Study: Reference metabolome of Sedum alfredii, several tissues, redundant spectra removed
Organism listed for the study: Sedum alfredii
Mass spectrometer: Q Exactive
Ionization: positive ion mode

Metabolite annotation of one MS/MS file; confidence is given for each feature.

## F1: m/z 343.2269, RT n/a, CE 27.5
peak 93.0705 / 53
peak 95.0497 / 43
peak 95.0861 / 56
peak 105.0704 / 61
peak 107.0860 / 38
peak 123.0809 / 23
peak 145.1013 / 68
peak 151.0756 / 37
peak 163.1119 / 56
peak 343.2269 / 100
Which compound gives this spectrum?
The ion is C22H31O3+. Confidence 1.00.
Peak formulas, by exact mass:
- 343.2269: precursor
- 163.1119: C11H15O+
- 151.0756: C9H11O2+
- 145.1013: C11H13+
- 123.0809: C8H11O+
- 107.0860: C8H11+
- 105.0704: C8H9+
- 95.0861: C7H11+
- 95.0497: C6H7O+
- 93.0705: C7H9+

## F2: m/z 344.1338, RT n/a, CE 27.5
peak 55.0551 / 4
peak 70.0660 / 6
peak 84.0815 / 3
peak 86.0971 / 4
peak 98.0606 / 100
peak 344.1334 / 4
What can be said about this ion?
Precursor ion composition C15H22NO8+; no structure assigned.
Peak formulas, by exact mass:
- 344.1334: precursor
- 98.0606: C5H8NO+
- 70.0660: C4H8N+
- 55.0551: C4H7+

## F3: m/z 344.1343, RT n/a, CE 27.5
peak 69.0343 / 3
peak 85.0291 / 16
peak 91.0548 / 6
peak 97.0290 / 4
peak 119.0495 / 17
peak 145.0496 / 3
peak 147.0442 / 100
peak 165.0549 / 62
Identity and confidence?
C15H22NO8+; most likely C15H18O8 as [M+NH4]+. No structure assigned. Confidence 0.99.
Peak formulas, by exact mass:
- 165.0549: C9H9O3+
- 147.0442: C9H7O2+
- 119.0495: C8H7O+
- 91.0548: C7H7+
- 85.0291: C4H5O2+
Chance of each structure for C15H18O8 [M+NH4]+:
- 30% O=C(O)C=Cc1ccc(OC2OC(CO)C(O)C(O)C2O)cc1
- 8% Coumaroyl Hexoside, O=C(C=Cc1ccc(O)cc1)OC1OC(CO)C(O)C(O)C1O
- 5% O=C(O)C=Cc1ccccc1OC1OC(CO)C(O)C(O)C1O
- 57% none of these
